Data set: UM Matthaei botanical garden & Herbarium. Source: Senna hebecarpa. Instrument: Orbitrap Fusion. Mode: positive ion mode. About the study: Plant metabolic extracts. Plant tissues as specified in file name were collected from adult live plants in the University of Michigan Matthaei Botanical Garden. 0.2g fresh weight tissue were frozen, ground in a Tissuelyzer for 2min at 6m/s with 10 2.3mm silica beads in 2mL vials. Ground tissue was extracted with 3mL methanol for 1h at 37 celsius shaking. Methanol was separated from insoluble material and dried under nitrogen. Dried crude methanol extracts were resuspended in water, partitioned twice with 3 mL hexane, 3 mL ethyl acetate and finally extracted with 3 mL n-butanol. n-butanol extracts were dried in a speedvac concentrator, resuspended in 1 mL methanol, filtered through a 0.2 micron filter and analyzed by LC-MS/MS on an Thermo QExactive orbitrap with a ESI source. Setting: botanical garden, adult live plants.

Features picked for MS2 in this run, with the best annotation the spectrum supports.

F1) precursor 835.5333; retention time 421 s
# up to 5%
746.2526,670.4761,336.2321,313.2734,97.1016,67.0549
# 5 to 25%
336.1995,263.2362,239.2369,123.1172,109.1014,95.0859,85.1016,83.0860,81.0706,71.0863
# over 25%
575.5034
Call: Likely formula C43H79O13P ([M+H]+, ion C43H80O13P+). Class: Glycerophospholipids. (p = 0.95).
Peak formulas, by exact mass: 71.0863: C5H11+; 81.0706: C6H9+; 83.0860: C6H11+; 85.1016: C6H13+; 95.0859: C7H11+; 97.1016: C7H13+; 109.1014: C8H13+; 123.1172: C9H15+; 239.2369: C16H31O+; 263.2362: C18H31O+; 313.2734: C19H37O3+; 575.5034: C37H67O4+

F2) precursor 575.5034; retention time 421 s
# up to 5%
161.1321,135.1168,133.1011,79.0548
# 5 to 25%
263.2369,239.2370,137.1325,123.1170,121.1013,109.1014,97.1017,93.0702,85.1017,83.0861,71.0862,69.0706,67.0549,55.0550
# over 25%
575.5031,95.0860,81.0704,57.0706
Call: The ion is C37H67O4+. Class: Glycerolipids. (p = 1.00).
Peak formulas, by exact mass: 55.0550: C4H7+; 57.0706: C4H9+; 67.0549: C5H7+; 69.0706: C5H9+; 71.0862: C5H11+; 79.0548: C6H7+; 81.0704: C6H9+; 83.0861: C6H11+; 85.1017: C6H13+; 93.0702: C7H9+; 95.0860: C7H11+; 97.1017: C7H13+; 109.1014: C8H13+; 121.1013: C9H13+; 123.1170: C9H15+; 133.1011: C10H13+; 135.1168: C10H15+; 137.1325: C10H17+; 161.1321: C12H17+; 239.2370: C16H31O+; 263.2369: C18H31O+; 575.5031: precursor

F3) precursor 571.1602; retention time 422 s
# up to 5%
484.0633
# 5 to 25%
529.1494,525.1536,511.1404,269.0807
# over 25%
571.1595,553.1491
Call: The ion is C32H27O10+. (p = 1.00).
Peak formulas, by exact mass: 269.0807: C16H13O4+; 511.1404: C30H23O8+ (C2H4O2 lost); 525.1536: C31H25O8+ (CH2O2 lost); 529.1494: C30H25O9+ (C2H2O lost); 553.1491: C32H25O9+ (H2O lost); 571.1595: precursor

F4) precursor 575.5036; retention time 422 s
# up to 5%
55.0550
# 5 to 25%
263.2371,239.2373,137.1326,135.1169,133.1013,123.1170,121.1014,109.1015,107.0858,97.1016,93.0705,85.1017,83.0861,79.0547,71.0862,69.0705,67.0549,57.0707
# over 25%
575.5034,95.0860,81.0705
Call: The ion is C37H67O4+. Class: Glycerolipids. (p = 1.00).
Peak formulas, by exact mass: 55.0550: C4H7+; 57.0707: C4H9+; 67.0549: C5H7+; 69.0705: C5H9+; 71.0862: C5H11+; 79.0547: C6H7+; 81.0705: C6H9+; 83.0861: C6H11+; 85.1017: C6H13+; 93.0705: C7H9+; 95.0860: C7H11+; 97.1016: C7H13+; 107.0858: C8H11+; 109.1015: C8H13+; 121.1014: C9H13+; 123.1170: C9H15+; 133.1013: C10H13+; 135.1169: C10H15+; 137.1326: C10H17+; 239.2373: C16H31O+; 263.2371: C18H31O+; 575.5034: precursor

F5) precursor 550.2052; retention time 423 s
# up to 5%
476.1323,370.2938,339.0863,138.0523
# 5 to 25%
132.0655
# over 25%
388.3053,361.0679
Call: No confident match or formula.

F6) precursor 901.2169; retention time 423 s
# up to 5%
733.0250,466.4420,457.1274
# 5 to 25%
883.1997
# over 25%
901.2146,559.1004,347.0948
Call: Unassigned.

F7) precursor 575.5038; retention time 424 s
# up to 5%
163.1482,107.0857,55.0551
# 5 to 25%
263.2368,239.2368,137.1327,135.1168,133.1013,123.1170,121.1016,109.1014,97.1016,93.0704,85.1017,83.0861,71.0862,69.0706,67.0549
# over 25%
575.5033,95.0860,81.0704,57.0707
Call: The ion is C37H67O4+. Class: Glycerolipids. (p = 1.00).
Peak formulas, by exact mass: 55.0551: C4H7+; 57.0707: C4H9+; 67.0549: C5H7+; 69.0706: C5H9+; 71.0862: C5H11+; 81.0704: C6H9+; 83.0861: C6H11+; 85.1017: C6H13+; 93.0704: C7H9+; 95.0860: C7H11+; 97.1016: C7H13+; 107.0857: C8H11+; 109.1014: C8H13+; 121.1016: C9H13+; 123.1170: C9H15+; 133.1013: C10H13+; 135.1168: C10H15+; 137.1327: C10H17+; 163.1482: C12H19+; 239.2368: C16H31O+; 263.2368: C18H31O+; 575.5033: precursor

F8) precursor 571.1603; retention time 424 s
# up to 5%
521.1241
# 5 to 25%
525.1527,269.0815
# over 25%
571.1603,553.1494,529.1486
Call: Likely formula C32H26O10 ([M+H]+, ion C32H27O10+). (p = 0.97).
Peak formulas, by exact mass: 269.0815: C16H13O4+; 525.1527: C31H25O8+ (CH2O2 lost); 529.1486: C30H25O9+ (C2H2O lost); 553.1494: C32H25O9+ (H2O lost); 571.1603: precursor

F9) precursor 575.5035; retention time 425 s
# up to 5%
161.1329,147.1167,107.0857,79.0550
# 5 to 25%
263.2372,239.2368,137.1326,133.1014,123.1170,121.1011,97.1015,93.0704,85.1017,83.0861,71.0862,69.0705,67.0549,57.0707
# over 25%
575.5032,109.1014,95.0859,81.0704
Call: The ion is C37H67O4+. Class: Glycerolipids. (p = 1.00).
Peak formulas, by exact mass: 57.0707: C4H9+; 67.0549: C5H7+; 69.0705: C5H9+; 71.0862: C5H11+; 79.0550: C6H7+; 81.0704: C6H9+; 83.0861: C6H11+; 85.1017: C6H13+; 93.0704: C7H9+; 95.0859: C7H11+; 97.1015: C7H13+; 107.0857: C8H11+; 109.1014: C8H13+; 121.1011: C9H13+; 123.1170: C9H15+; 133.1014: C10H13+; 137.1326: C10H17+; 147.1167: C11H15+; 161.1329: C12H17+; 239.2368: C16H31O+; 263.2372: C18H31O+; 575.5032: precursor

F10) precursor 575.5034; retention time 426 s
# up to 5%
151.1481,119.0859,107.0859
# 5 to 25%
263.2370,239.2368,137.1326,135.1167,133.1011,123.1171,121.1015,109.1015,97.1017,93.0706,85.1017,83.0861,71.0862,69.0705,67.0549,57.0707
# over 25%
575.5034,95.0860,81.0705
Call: The ion is C37H67O4+. Class: Glycerolipids. (p = 1.00).
Peak formulas, by exact mass: 57.0707: C4H9+; 67.0549: C5H7+; 69.0705: C5H9+; 71.0862: C5H11+; 81.0705: C6H9+; 83.0861: C6H11+; 85.1017: C6H13+; 93.0706: C7H9+; 95.0860: C7H11+; 97.1017: C7H13+; 107.0859: C8H11+; 109.1015: C8H13+; 119.0859: C9H11+; 121.1015: C9H13+; 123.1171: C9H15+; 133.1011: C10H13+; 135.1167: C10H15+; 137.1326: C10H17+; 151.1481: C11H19+; 239.2368: C16H31O+; 263.2370: C18H31O+; 575.5034: precursor

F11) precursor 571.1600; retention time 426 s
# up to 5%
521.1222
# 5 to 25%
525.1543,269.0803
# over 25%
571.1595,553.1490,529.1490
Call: Likely formula C32H26O10 ([M+H]+, ion C32H27O10+). (p = 0.97).
Peak formulas, by exact mass: 269.0803: C16H13O4+; 525.1543: C31H25O8+ (CH2O2 lost); 529.1490: C30H25O9+ (C2H2O lost); 553.1490: C32H25O9+ (H2O lost); 571.1595: precursor

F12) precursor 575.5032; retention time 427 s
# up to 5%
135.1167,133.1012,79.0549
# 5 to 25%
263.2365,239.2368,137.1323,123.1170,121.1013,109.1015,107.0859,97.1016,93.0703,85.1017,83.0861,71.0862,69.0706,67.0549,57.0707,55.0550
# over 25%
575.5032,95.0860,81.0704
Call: The ion is C37H67O4+. Class: Glycerolipids. (p = 1.00).
Peak formulas, by exact mass: 55.0550: C4H7+; 57.0707: C4H9+; 67.0549: C5H7+; 69.0706: C5H9+; 71.0862: C5H11+; 79.0549: C6H7+; 81.0704: C6H9+; 83.0861: C6H11+; 85.1017: C6H13+; 93.0703: C7H9+; 95.0860: C7H11+; 97.1016: C7H13+; 107.0859: C8H11+; 109.1015: C8H13+; 121.1013: C9H13+; 123.1170: C9H15+; 133.1012: C10H13+; 135.1167: C10H15+; 137.1323: C10H17+; 239.2368: C16H31O+; 263.2365: C18H31O+; 575.5032: precursor

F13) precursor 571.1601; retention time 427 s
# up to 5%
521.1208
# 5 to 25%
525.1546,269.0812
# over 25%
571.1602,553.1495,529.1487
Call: Likely formula C32H26O10 ([M+H]+, ion C32H27O10+). (p = 0.97).
Peak formulas, by exact mass: 269.0812: C16H13O4+; 521.1208: C31H21O8+ (CH6O2 lost); 525.1546: C31H25O8+ (CH2O2 lost); 529.1487: C30H25O9+ (C2H2O lost); 553.1495: C32H25O9+ (H2O lost); 571.1602: precursor

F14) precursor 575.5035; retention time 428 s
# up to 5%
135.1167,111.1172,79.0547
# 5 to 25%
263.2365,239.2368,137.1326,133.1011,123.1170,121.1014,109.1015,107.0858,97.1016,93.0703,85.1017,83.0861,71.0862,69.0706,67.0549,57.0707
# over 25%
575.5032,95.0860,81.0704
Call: The ion is C37H67O4+. Class: Glycerolipids. (p = 1.00).
Peak formulas, by exact mass: 57.0707: C4H9+; 67.0549: C5H7+; 69.0706: C5H9+; 71.0862: C5H11+; 79.0547: C6H7+; 81.0704: C6H9+; 83.0861: C6H11+; 85.1017: C6H13+; 93.0703: C7H9+; 95.0860: C7H11+; 97.1016: C7H13+; 107.0858: C8H11+; 109.1015: C8H13+; 111.1172: C8H15+; 121.1014: C9H13+; 123.1170: C9H15+; 133.1011: C10H13+; 135.1167: C10H15+; 137.1326: C10H17+; 239.2368: C16H31O+; 263.2365: C18H31O+; 575.5032: precursor

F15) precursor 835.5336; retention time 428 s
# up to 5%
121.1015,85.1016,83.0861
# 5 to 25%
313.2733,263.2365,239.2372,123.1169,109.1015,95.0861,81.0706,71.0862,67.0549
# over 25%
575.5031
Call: Likely formula C43H79O13P ([M+H]+, ion C43H80O13P+). Class: Glycerophospholipids. (p = 0.97).
Peak formulas, by exact mass: 67.0549: C5H7+; 71.0862: C5H11+; 81.0706: C6H9+; 83.0861: C6H11+; 85.1016: C6H13+; 95.0861: C7H11+; 109.1015: C8H13+; 123.1169: C9H15+; 239.2372: C16H31O+; 263.2365: C18H31O+; 313.2733: C19H37O3+; 575.5031: C37H67O4+

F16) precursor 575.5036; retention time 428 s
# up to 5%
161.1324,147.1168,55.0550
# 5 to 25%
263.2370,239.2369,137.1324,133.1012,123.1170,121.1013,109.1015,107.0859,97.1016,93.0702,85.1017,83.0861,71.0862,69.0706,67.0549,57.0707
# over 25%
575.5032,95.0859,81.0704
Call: The ion is C37H67O4+. Class: Glycerolipids. (p = 1.00).
Peak formulas, by exact mass: 55.0550: C4H7+; 57.0707: C4H9+; 67.0549: C5H7+; 69.0706: C5H9+; 71.0862: C5H11+; 81.0704: C6H9+; 83.0861: C6H11+; 85.1017: C6H13+; 93.0702: C7H9+; 95.0859: C7H11+; 97.1016: C7H13+; 107.0859: C8H11+; 109.1015: C8H13+; 121.1013: C9H13+; 123.1170: C9H15+; 133.1012: C10H13+; 137.1324: C10H17+; 147.1168: C11H15+; 161.1324: C12H17+; 239.2369: C16H31O+; 263.2370: C18H31O+; 575.5032: precursor

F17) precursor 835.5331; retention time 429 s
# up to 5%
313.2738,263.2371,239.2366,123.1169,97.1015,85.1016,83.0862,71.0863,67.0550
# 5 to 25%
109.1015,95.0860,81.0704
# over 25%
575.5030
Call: Likely formula C43H79O13P ([M+H]+, ion C43H80O13P+). Class: Glycerophospholipids. (p = 0.97).
Peak formulas, by exact mass: 67.0550: C5H7+; 71.0863: C5H11+; 81.0704: C6H9+; 83.0862: C6H11+; 95.0860: C7H11+; 109.1015: C8H13+; 123.1169: C9H15+; 263.2371: C18H31O+; 313.2738: C19H37O3+; 575.5030: C37H67O4+

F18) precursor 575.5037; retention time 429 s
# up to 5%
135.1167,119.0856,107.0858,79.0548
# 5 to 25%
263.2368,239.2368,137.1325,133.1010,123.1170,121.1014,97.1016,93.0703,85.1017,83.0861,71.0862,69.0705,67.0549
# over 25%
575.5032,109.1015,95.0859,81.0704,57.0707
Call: The ion is C37H67O4+. Class: Glycerolipids. (p = 1.00).
Peak formulas, by exact mass: 57.0707: C4H9+; 67.0549: C5H7+; 69.0705: C5H9+; 71.0862: C5H11+; 79.0548: C6H7+; 81.0704: C6H9+; 83.0861: C6H11+; 85.1017: C6H13+; 93.0703: C7H9+; 95.0859: C7H11+; 97.1016: C7H13+; 107.0858: C8H11+; 109.1015: C8H13+; 119.0856: C9H11+; 121.1014: C9H13+; 123.1170: C9H15+; 133.1010: C10H13+; 135.1167: C10H15+; 137.1325: C10H17+; 239.2368: C16H31O+; 263.2368: C18H31O+; 575.5032: precursor

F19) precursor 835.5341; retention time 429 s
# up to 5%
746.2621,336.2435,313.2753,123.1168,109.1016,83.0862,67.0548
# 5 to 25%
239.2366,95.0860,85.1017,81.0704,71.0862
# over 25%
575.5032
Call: Likely formula C43H79O13P ([M+H]+, ion C43H80O13P+). Class: Glycerophospholipids. (p = 0.96).
Peak formulas, by exact mass: 67.0548: C5H7+; 71.0862: C5H11+; 81.0704: C6H9+; 83.0862: C6H11+; 85.1017: C6H13+; 95.0860: C7H11+; 109.1016: C8H13+; 123.1168: C9H15+; 239.2366: C16H31O+; 313.2753: C19H37O3+; 575.5032: C37H67O4+

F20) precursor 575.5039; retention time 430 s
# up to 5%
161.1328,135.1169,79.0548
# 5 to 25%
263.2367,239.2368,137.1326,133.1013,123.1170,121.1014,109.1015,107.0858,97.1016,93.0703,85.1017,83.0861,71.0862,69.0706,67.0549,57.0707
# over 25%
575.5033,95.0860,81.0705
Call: The ion is C37H67O4+. Class: Glycerolipids. (p = 1.00).
Peak formulas, by exact mass: 57.0707: C4H9+; 67.0549: C5H7+; 69.0706: C5H9+; 71.0862: C5H11+; 79.0548: C6H7+; 81.0705: C6H9+; 83.0861: C6H11+; 85.1017: C6H13+; 93.0703: C7H9+; 95.0860: C7H11+; 97.1016: C7H13+; 107.0858: C8H11+; 109.1015: C8H13+; 121.1014: C9H13+; 123.1170: C9H15+; 133.1013: C10H13+; 135.1169: C10H15+; 137.1326: C10H17+; 161.1328: C12H17+; 239.2368: C16H31O+; 263.2367: C18H31O+; 575.5033: precursor
